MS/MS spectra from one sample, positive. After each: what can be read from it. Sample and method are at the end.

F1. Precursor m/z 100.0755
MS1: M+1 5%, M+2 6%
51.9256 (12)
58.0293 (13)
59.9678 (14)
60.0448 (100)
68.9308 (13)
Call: Ion formula C5H10NO+; adduct and structure open. Confidence 0.98. Observed at 1825 s. Collision energy 53.
Peaks:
  m/z 58.0293 C2H4NO+ (loss of C3H6)
  m/z 60.0448 C2H6NO+ (loss of C3H4)
Structure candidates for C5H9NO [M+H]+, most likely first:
  0.12 alpha-Valerolactam, CCCC1NC1=O
  0.08 3-propan-2-ylaziridin-2-one, CC(C)C1NC1=O
  0.05 N-but-3-ynyl-N-methylhydroxylamine, C#CCCN(C)O
  0.75 other

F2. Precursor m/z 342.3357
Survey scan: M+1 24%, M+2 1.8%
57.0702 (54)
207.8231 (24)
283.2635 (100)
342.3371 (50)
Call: Ion formula C21H44NO2+; adduct and structure open. Confidence 0.98. Observed at 1828 s. Collision energy 53.
Peaks:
  m/z 57.0702 C4H9+
  m/z 283.2635 C18H35O2+ (loss of C3H9N)
  m/z 342.3371 C21H44NO2+ precursor

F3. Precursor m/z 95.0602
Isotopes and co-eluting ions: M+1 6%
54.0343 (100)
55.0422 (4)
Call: Ion formula C5H7N2+; adduct and structure open. Confidence 0.98. Observed at 1831 s. Collision energy 53.
Peaks:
  m/z 54.0343 C3H4N+ (loss of C2H3N)

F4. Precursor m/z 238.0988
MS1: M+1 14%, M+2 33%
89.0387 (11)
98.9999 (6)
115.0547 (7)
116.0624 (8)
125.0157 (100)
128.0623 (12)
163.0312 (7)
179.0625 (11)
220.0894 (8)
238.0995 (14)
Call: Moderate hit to Ketamine, CNC1(c2ccccc2Cl)CCCCC1=O; C13H16ClNO as [M+H]+. The formula is firmer than the structure. Observed at 1832 s. Collision energy 53.
Peaks:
  m/z 89.0387 C7H5+ (loss of C6H12ClNO)
  m/z 98.9999 C5H4Cl+ (loss of C8H13NO)
  m/z 115.0547 C9H7+ (loss of C4H10ClNO)
  m/z 125.0157 C7H6Cl+ (loss of C6H11NO)
  m/z 128.0623 C10H8+•
  m/z 163.0312 C10H8Cl+ (loss of C3H9NO)
  m/z 238.0995 C13H17ClNO+ precursor

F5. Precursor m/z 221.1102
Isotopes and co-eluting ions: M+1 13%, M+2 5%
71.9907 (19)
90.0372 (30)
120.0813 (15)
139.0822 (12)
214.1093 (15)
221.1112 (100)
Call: C12H16N2S, seen as [M+H]+; assigned to Xylazine, Cc1cccc(C)c1NC1=NCCCS1. Likely class: Benzene and substituted derivatives. Confidence 0.96. Observed at 1832 s. Collision energy 53.
Peaks:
  m/z 71.9907 C2H2NS+ (loss of C10H15N)
  m/z 90.0372 C3H8NS+ (loss of C9H9N)
  m/z 120.0813 C8H10N+ (*Nc1c(C)cccc1C)
  m/z 221.1112 C12H17N2S+ precursor
Structure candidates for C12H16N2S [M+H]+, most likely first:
  0.96 Xylazine, Cc1cccc(C)c1NC1=NCCCS1
  0.04 other

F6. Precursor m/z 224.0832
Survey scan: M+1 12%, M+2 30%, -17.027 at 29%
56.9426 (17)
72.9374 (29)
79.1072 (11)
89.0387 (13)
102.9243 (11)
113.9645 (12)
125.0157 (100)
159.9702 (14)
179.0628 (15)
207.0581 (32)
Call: Ion formula C12H15ClNO+; adduct and structure open. Confidence 0.91. Observed at 1842 s. Collision energy 53.
Peaks:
  m/z 89.0387 C7H5+ (loss of C5H10ClNO)
  m/z 125.0157 C7H6Cl+ (loss of C5H9NO)
  m/z 179.0628 C11H12Cl+ (loss of CH3NO)
  m/z 207.0581 C12H12ClO+ (loss of NH3)

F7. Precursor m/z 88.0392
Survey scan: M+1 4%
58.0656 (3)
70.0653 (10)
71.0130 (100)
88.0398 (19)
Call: Ion formula C3H6NO2+; adduct and structure open. Confidence 1.00. Observed at 1846 s. Collision energy 53.
Peaks:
  m/z 71.0130 C3H3O2+ (loss of NH3)
  m/z 88.0398 C3H6NO2+ precursor

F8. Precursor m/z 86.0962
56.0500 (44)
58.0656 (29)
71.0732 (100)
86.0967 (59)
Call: Ion formula C5H12N+; adduct and structure open. Confidence 1.00. Observed at 1849 s. Collision energy 53.
Peaks:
  m/z 56.0500 C3H6N+ (loss of C2H6)
  m/z 58.0656 C3H8N+ (loss of C2H4)
  m/z 86.0967 C5H12N+ precursor

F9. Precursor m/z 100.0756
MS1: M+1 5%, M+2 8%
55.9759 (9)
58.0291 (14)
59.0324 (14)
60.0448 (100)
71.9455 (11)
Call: Ion formula C5H10NO+; adduct and structure open. Confidence 0.98. Observed at 1850 s. Collision energy 53.
Peaks:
  m/z 58.0291 C2H4NO+ (loss of C3H6)
  m/z 60.0448 C2H6NO+ (loss of C3H4)
Structure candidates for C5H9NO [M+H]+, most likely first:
  0.08 alpha-Valerolactam, CCCC1NC1=O
  0.05 3-propan-2-ylaziridin-2-one, CC(C)C1NC1=O
  0.04 N-methylcyclopropanecarboxamide, CNC(=O)C1CC1
  0.83 other

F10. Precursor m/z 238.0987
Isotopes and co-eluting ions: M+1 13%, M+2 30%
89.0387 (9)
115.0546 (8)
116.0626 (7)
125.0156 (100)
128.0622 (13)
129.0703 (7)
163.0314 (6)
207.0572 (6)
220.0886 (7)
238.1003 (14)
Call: [M+H]+ of Ketamine (C13H16ClNO); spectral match. CNC1(c2ccccc2Cl)CCCCC1=O. Observed at 1853 s. Collision energy 53.
Peaks:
  m/z 89.0387 C7H5+ (loss of C6H12ClNO)
  m/z 115.0546 C9H7+ (loss of C4H10ClNO)
  m/z 125.0156 C7H6Cl+ chlorobenzyl
  m/z 128.0622 C10H8+•
  m/z 129.0703 C10H9+ (loss of C3H8ClNO)
  m/z 163.0314 C10H8Cl+ (loss of C3H9NO)
  m/z 238.1003 C13H17ClNO+ precursor

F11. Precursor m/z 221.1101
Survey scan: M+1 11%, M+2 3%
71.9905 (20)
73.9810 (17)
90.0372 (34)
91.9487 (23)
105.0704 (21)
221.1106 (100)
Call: C12H16N2S, seen as [M+H]+; assigned to Xylazine, Cc1cccc(C)c1NC1=NCCCS1. Likely class: Benzene and substituted derivatives. Confidence 0.96. Observed at 1857 s. Collision energy 53.
Peaks:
  m/z 71.9905 C2H2NS+ (loss of C10H15N)
  m/z 90.0372 C3H8NS+ (loss of C9H9N)
  m/z 105.0704 C8H9+ (*c1c(C)cccc1C)
  m/z 221.1106 C12H17N2S+ precursor
Structure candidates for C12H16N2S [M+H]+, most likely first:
  0.96 Xylazine, Cc1cccc(C)c1NC1=NCCCS1
  0.04 other

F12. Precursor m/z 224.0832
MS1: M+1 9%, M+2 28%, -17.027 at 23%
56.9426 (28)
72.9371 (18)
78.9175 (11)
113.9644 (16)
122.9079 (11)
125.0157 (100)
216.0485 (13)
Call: Ion formula C12H15ClNO+; adduct and structure open. Confidence 0.91. Observed at 1867 s. Collision energy 53.
Peaks:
  m/z 125.0157 C7H6Cl+ (loss of C5H9NO)

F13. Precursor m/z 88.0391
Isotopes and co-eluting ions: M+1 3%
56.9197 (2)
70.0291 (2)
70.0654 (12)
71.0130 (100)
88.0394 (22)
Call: Ion formula C3H6NO2+; adduct and structure open. Confidence 1.00. Observed at 1870 s. Collision energy 53.
Peaks:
  m/z 71.0130 C3H3O2+ (loss of NH3)
  m/z 88.0394 C3H6NO2+ precursor

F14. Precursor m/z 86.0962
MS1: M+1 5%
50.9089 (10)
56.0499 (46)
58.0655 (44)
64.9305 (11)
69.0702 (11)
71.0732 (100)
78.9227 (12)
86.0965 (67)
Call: Ion formula C5H12N+; adduct and structure open. Likely class: Organonitrogen compounds. Confidence 1.00. Observed at 1870 s. Collision energy 53.
Peaks:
  m/z 56.0499 C3H6N+ (loss of C2H6)
  m/z 58.0655 C3H8N+ (loss of C2H4)
  m/z 69.0702 C5H9+ (loss of NH3)
  m/z 86.0965 C5H12N+ precursor

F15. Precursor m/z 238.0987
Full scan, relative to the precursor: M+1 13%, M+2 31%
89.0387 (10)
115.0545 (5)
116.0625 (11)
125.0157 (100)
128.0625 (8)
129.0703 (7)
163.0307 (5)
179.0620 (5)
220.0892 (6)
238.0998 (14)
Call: Ion formula C13H17ClNO+; adduct and structure open. Likely class: Benzene and substituted derivatives. Confidence 1.00. Observed at 1874 s. Collision energy 53.
Peaks:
  m/z 89.0387 C7H5+ (loss of C6H12ClNO)
  m/z 115.0545 C9H7+ (loss of C4H10ClNO)
  m/z 116.0625 C9H8+•
  m/z 125.0157 C7H6Cl+ (loss of C6H11NO)
  m/z 129.0703 C10H9+ (loss of C3H8ClNO)
  m/z 163.0307 C10H8Cl+ (loss of C3H9NO)
  m/z 179.0620 C11H12Cl+ (loss of C2H5NO)
  m/z 220.0892 C13H15ClN+ (loss of H2O)
  m/z 238.0998 C13H17ClNO+ precursor

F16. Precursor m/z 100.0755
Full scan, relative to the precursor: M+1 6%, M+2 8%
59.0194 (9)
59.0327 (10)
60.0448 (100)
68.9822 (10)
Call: Ion formula C5H10NO+; adduct and structure open. Confidence 0.98. Observed at 1874 s. Collision energy 53.
Peaks:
  m/z 60.0448 C2H6NO+ (loss of C3H4)
Structure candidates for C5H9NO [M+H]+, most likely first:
  0.08 alpha-Valerolactam, CCCC1NC1=O
  0.05 3-propan-2-ylaziridin-2-one, CC(C)C1NC1=O
  0.87 other

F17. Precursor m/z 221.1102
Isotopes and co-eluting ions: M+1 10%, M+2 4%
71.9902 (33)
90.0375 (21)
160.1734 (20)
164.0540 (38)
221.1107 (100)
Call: C12H16N2S, seen as [M+H]+; assigned to Xylazine, Cc1cccc(C)c1NC1=NCCCS1. Likely class: Benzene and substituted derivatives. Confidence 0.90. Observed at 1881 s. Collision energy 53.
Peaks:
  m/z 71.9902 C2H2NS+ (loss of C10H15N)
  m/z 90.0375 C3H8NS+ (loss of C9H9N)
  m/z 164.0540 C9H10NS+ (loss of C3H7N)
  m/z 221.1107 C12H17N2S+ precursor
Structure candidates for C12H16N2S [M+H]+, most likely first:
  0.90 Xylazine, Cc1cccc(C)c1NC1=NCCCS1
  0.04 N-(2,3-dimethylphenyl)-5,6-dihydro-4H-1,3-thiazin-2-amine, Cc1cccc(NC2=NCCCS2)c1C
  0.06 other

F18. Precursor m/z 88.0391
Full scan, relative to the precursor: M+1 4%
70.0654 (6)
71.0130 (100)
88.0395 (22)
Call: Ion formula C3H6NO2+; adduct and structure open. Confidence 1.00. Observed at 1891 s. Collision energy 53.
Peaks:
  m/z 71.0130 C3H3O2+ (loss of NH3)
  m/z 88.0395 C3H6NO2+ precursor

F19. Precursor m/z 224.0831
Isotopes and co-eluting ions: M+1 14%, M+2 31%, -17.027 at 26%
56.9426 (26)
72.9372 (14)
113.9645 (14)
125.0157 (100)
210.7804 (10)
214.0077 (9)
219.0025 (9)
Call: Ion formula C12H15ClNO+; adduct and structure open. Confidence 0.91. Observed at 1891 s. Collision energy 53.
Peaks:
  m/z 125.0157 C7H6Cl+ (loss of C5H9NO)

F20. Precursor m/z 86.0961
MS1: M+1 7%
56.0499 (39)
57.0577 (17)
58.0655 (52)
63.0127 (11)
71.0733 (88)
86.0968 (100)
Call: Ion formula C5H12N+; adduct and structure open. Likely class: Organonitrogen compounds. Confidence 1.00. Observed at 1895 s. Collision energy 53.
Peaks:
  m/z 56.0499 C3H6N+ (loss of C2H6)
  m/z 58.0655 C3H8N+ (loss of C2H4)
  m/z 86.0968 C5H12N+ precursor

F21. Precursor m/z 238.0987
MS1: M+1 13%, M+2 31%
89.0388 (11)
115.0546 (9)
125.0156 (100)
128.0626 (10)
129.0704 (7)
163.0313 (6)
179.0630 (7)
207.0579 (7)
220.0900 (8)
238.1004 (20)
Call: Ion formula C13H17ClNO+; adduct and structure open. Likely class: Benzene and substituted derivatives. Confidence 1.00. Observed at 1898 s. Collision energy 53.
Peaks:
  m/z 89.0388 C7H5+ (loss of C6H12ClNO)
  m/z 115.0546 C9H7+ (loss of C4H10ClNO)
  m/z 125.0156 C7H6Cl+ (loss of C6H11NO)
  m/z 128.0626 C10H8+•
  m/z 129.0704 C10H9+ (loss of C3H8ClNO)
  m/z 163.0313 C10H8Cl+ (loss of C3H9NO)
  m/z 179.0630 C11H12Cl+ (loss of C2H5NO)
  m/z 207.0579 C12H12ClO+ (loss of CH5N)
  m/z 220.0900 C13H15ClN+ (loss of H2O)
  m/z 238.1004 C13H17ClNO+ precursor

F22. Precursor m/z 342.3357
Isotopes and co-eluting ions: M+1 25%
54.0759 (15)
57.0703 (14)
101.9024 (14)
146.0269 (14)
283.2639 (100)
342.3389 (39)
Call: Ion formula C21H44NO2+; adduct and structure open. Likely class: Organonitrogen compounds. Confidence 0.92. Observed at 1898 s. Collision energy 53.
Peaks:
  m/z 57.0703 C4H9+
  m/z 283.2639 C18H35O2+ (loss of C3H9N)
  m/z 342.3389 C21H44NO2+ precursor

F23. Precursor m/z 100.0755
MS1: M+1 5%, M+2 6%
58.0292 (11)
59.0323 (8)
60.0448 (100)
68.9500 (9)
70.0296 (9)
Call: Ion formula C5H10NO+; adduct and structure open. Confidence 0.99. Observed at 1899 s. Collision energy 53.
Peaks:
  m/z 58.0292 C2H4NO+ (loss of C3H6)
  m/z 60.0448 C2H6NO+ (loss of C3H4)
  m/z 70.0296 C3H4NO+ (loss of C2H6)
Structure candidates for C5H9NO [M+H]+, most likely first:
  0.12 alpha-Valerolactam, CCCC1NC1=O
  0.05 3-propan-2-ylaziridin-2-one, CC(C)C1NC1=O
  0.83 other

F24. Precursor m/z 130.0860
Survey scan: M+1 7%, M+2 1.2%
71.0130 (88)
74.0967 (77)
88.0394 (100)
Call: C6H12NO2+; most likely C6H11NO2 as [M+H]+. No structure assigned. Confidence 0.93. Observed at 1902 s. Collision energy 53.
Peaks:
  m/z 71.0130 C3H3O2+ (loss of C3H9N)
  m/z 74.0967 C4H12N+ (loss of C2O2)
  m/z 88.0394 C3H6NO2+ (loss of C3H6)
Structure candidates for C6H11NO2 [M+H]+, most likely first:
  0.09 CC(C)NC(=O)C=CO (in silico)
  0.03 3-propoxyprop-2-enamide, CCCOC=CC(N)=O
  0.03 3-hydroxy-N-propylprop-2-enamide, CCCNC(=O)C=CO
  0.85 other

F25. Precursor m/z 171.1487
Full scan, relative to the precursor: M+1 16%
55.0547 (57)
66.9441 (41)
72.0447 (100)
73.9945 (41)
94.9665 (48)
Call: Ion formula C9H19N2O+; adduct and structure open. Likely class: Organic carbonic acids and derivatives. Confidence 0.91. Observed at 1902 s. Collision energy 53.
Peaks:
  m/z 55.0547 C4H7+ (loss of C5H12N2O)
  m/z 72.0447 C3H6NO+ (loss of C6H13N)
Structure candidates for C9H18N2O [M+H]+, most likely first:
  0.25 3-Cyclohexyl-1,1-dimethylurea, CN(C)C(=O)NC1CCCCC1
  0.75 other

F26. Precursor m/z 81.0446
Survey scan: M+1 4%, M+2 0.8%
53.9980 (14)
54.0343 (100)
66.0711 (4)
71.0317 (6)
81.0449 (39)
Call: Ion formula C4H5N2+; adduct and structure open. Confidence 0.99. Observed at 1908 s. Collision energy 53.
Peaks:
  m/z 54.0343 C3H4N+ (loss of HCN)
  m/z 81.0449 C4H5N2+ precursor
Structure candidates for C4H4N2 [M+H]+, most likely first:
  0.14 Pyrimidine, c1cncnc1
  0.08 Pyrazine, c1cnccn1
  0.78 other

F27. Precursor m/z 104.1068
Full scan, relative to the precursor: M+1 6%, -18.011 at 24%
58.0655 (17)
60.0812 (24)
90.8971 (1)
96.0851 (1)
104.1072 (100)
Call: Ion formula C5H14NO+; adduct and structure open. Likely class: Organonitrogen compounds. Confidence 1.00. Observed at 1912 s. Collision energy 53.
Peaks:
  m/z 58.0655 C3H8N+ (loss of C2H6O)
  m/z 60.0812 C3H10N+ (loss of C2H4O)
  m/z 104.1072 C5H14NO+ precursor

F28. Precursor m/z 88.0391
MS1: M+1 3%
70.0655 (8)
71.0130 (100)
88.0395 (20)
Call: Ion formula C3H6NO2+; adduct and structure open. Confidence 1.00. Observed at 1912 s. Collision energy 53.
Peaks:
  m/z 71.0130 C3H3O2+ (loss of NH3)
  m/z 88.0395 C3H6NO2+ precursor

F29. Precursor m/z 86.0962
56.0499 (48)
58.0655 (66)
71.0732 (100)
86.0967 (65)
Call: Ion formula C5H12N+; adduct and structure open. Likely class: Organonitrogen compounds. Confidence 1.00. Observed at 1916 s. Collision energy 53.
Peaks:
  m/z 56.0499 C3H6N+ (loss of C2H6)
  m/z 58.0655 C3H8N+ (loss of C2H4)
  m/z 86.0967 C5H12N+ precursor

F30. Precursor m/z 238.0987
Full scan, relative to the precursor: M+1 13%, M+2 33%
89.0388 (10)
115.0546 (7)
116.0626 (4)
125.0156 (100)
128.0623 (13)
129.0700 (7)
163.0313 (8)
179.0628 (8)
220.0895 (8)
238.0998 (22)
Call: C13H16ClNO, [M+H]+: Ketamine or an isomer (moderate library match). CNC1(c2ccccc2Cl)CCCCC1=O. (Benzenoids / Benzene and substituted derivatives). Observed at 1919 s. Collision energy 53.
Peaks:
  m/z 89.0388 C7H5+ (loss of C6H12ClNO)
  m/z 115.0546 C9H7+ (loss of C4H10ClNO)
  m/z 125.0156 C7H6Cl+ (loss of C6H11NO)
  m/z 128.0623 C10H8+•
  m/z 129.0700 C10H9+ (loss of C3H8ClNO)
  m/z 163.0313 C10H8Cl+ (loss of C3H9NO)
  m/z 238.0998 C13H17ClNO+ precursor

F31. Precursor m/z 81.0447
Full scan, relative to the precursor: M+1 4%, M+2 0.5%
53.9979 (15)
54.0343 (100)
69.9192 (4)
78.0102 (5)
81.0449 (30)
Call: C4H5N2+; most likely C4H4N2 as [M+H]+. No structure assigned. Confidence 0.92. Observed at 1930 s. Collision energy 53.
Peaks:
  m/z 54.0343 C3H4N+ (loss of HCN)
  m/z 81.0449 C4H5N2+ precursor
Structure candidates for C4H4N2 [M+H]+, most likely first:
  0.37 Pyrimidine, c1cncnc1
  0.23 Pyrazine, c1cnccn1
  0.07 Pyridazine, c1ccnnc1
  0.33 other

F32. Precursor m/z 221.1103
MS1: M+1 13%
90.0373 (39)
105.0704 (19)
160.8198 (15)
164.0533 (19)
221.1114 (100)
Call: C12H16N2S, seen as [M+H]+; assigned to Xylazine, Cc1cccc(C)c1NC1=NCCCS1. Likely class: Benzene and substituted derivatives. Confidence 0.93. Observed at 1930 s. Collision energy 53.
Peaks:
  m/z 90.0373 C3H8NS+ (loss of C9H9N)
  m/z 105.0704 C8H9+ (*c1c(C)cccc1C)
  m/z 164.0533 C9H10NS+ (loss of C3H7N)
  m/z 221.1114 C12H17N2S+ precursor
Structure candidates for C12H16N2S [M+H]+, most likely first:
  0.93 Xylazine, Cc1cccc(C)c1NC1=NCCCS1
  0.07 other

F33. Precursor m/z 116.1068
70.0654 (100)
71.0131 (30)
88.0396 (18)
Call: Ion formula C6H14NO+; adduct and structure open. Confidence 1.00. Observed at 1930 s. Collision energy 53.
Peaks:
  m/z 70.0654 C4H8N+ (loss of C2H6O)

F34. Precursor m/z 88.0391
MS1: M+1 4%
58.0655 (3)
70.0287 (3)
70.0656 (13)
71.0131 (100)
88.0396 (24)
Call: Ion formula C3H6NO2+; adduct and structure open. Confidence 1.00. Observed at 1933 s. Collision energy 53.
Peaks:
  m/z 71.0131 C3H3O2+ (loss of NH3)
  m/z 88.0396 C3H6NO2+ precursor

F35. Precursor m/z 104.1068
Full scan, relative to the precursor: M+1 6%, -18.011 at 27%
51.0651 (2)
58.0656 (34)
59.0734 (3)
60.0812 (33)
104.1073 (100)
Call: C5H14NO, seen as [M]+; assigned to Choline, C[N+](C)(C)CCO. Likely class: Organonitrogen compounds. Confidence 0.92. Observed at 1933 s. Collision energy 53.
Peaks:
  m/z 58.0656 C3H8N+ dimethyliminium
  m/z 60.0812 C3H10N+ protonated trimethylamine
  m/z 104.1073 C5H14NO+ precursor
Structure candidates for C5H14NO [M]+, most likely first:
  0.92 Choline, C[N+](C)(C)CCO
  0.08 other

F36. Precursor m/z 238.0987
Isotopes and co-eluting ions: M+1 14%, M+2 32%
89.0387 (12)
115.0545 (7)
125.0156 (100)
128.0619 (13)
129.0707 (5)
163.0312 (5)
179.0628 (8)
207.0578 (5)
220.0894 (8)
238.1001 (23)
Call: Tentative: Ketamine (C13H16ClNO, [M+H]+), CNC1(c2ccccc2Cl)CCCCC1=O, or a close isomer. (Benzenoids / Benzene and substituted derivatives). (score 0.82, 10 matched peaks). Observed at 1940 s. Collision energy 53.
Peaks:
  m/z 89.0387 C7H5+ (loss of C6H12ClNO)
  m/z 115.0545 C9H7+ (loss of C4H10ClNO)
  m/z 125.0156 C7H6Cl+ (loss of C6H11NO)
  m/z 128.0619 C10H8+•
  m/z 129.0707 C10H9+ (loss of C3H8ClNO)
  m/z 163.0312 C10H8Cl+ (loss of C3H9NO)
  m/z 238.1001 C13H17ClNO+ precursor

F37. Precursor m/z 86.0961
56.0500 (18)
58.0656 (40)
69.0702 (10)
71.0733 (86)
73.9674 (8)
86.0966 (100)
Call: Ion formula C5H12N+; adduct and structure open. Likely class: Organonitrogen compounds. Confidence 1.00. Observed at 1940 s. Collision energy 53.
Peaks:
  m/z 56.0500 C3H6N+ (loss of C2H6)
  m/z 58.0656 C3H8N+ (loss of C2H4)
  m/z 69.0702 C5H9+ (loss of NH3)
  m/z 86.0966 C5H12N+ precursor

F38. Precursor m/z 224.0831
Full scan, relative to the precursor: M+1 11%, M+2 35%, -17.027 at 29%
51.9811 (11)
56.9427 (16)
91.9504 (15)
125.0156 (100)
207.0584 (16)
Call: Ion formula C12H15ClNO+; adduct and structure open. Likely class: Benzene and substituted derivatives. Confidence 0.92. Observed at 1941 s. Collision energy 53.
Peaks:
  m/z 125.0156 C7H6Cl+ (loss of C5H9NO)
  m/z 207.0584 C12H12ClO+ (loss of NH3)

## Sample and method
Sample origin: Rattus norvegicus
MS platform: Thermo Q Exactive Orbitrap
Treatment: vehicle (saline)
Material: serum
Time: 3 weeks treatment
Health: chronic social isolation (depression model)
Run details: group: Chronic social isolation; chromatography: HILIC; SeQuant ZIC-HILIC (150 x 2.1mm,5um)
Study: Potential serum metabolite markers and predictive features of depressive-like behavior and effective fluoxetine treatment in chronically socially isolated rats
